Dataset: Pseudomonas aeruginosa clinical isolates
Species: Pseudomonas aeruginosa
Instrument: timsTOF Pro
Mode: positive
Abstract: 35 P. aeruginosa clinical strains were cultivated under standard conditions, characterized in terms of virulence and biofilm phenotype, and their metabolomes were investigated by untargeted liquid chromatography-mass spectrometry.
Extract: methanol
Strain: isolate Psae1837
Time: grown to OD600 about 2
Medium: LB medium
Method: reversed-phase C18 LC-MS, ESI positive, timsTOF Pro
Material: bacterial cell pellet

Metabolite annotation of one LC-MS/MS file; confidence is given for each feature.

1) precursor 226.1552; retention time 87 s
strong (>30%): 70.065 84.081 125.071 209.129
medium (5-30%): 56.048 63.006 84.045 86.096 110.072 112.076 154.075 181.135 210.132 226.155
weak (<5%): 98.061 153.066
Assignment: Likely formula C11H19N3O2 ([M+H]+, ion C11H20N3O2+).
Chance of each structure for C11H19N3O2 [M+H]+: NCCCCC1NC(=O)C2CCCN2C1=O 0.30; none of these 0.70

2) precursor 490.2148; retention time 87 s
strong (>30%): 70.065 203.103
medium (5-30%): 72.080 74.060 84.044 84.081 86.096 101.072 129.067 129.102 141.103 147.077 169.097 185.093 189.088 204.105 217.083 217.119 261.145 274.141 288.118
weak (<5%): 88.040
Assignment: Likely formula C19H31N5O10 ([M+H]+, ion C19H32N5O10+).

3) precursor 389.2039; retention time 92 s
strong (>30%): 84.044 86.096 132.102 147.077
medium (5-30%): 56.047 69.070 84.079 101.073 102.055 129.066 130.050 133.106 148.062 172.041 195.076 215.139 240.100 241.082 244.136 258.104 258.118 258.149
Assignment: Likely formula C16H28N4O7 ([M+H]+, ion C16H29N4O7+).

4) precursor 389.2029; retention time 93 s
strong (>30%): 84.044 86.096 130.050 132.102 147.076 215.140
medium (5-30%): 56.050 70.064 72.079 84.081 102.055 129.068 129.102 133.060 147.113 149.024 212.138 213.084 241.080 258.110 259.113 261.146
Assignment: Likely formula C16H28N4O7 ([M+H]+, ion C16H29N4O7+).
Chance of each structure for C16H28N4O7 [M+H]+: Leu-Glu-Gln, CC(C)CC(N)C(=O)NC(CCC(=O)O)C(=O)NC(CCC(N)=O)C(=O)O 0.08; Ile-Glu-Gln, CCC(C)C(N)C(=O)NC(CCC(=O)O)C(=O)NC(CCC(N)=O)C(=O)O 0.06; none of these 0.86

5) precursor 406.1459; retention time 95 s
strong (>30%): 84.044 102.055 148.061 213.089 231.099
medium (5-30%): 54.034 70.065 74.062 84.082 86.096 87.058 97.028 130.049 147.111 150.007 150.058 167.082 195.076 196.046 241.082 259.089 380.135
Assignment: Likely formula C15H23N3O10 ([M+H]+, ion C15H24N3O10+).
Chance of each structure for C15H23N3O10 [M+H]+: H-Glu-Glu-Glu-OH, NC(CCC(=O)O)C(=O)NC(CCC(=O)O)C(=O)NC(CCC(=O)O)C(=O)O 0.49; NC(CCC(=O)O)C(=O)OC(=O)CCC(N)C(=O)OC(=O)C(N)CCC(=O)O 0.03; none of these 0.48

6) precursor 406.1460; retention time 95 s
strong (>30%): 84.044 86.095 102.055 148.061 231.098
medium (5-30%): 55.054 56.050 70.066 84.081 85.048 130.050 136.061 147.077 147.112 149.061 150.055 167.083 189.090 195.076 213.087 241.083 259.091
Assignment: Likely formula C15H23N3O10 ([M+H]+, ion C15H24N3O10+).
Chance of each structure for C15H23N3O10 [M+H]+: H-Glu-Glu-Glu-OH, NC(CCC(=O)O)C(=O)NC(CCC(=O)O)C(=O)NC(CCC(=O)O)C(=O)O 0.49; NC(CCC(=O)O)C(=O)OC(=O)CCC(N)C(=O)OC(=O)C(N)CCC(=O)O 0.03; none of these 0.48

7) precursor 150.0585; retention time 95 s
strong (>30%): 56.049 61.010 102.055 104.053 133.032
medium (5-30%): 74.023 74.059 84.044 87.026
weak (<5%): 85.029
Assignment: [M+H]+, C5H11NO2S, CSCCC(N)C(=O)O, Methionine [level 2]. Belongs to Organic acids and derivatives / Carboxylic acids and derivatives.

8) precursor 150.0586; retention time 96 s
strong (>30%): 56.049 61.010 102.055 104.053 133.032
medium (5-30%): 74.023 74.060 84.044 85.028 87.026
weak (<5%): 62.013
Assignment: C5H11NO2S, seen as [M+H]+. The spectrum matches Methionine, CSCCC(N)C(=O)O (MSI level 2). Class: Carboxylic acids and derivatives.
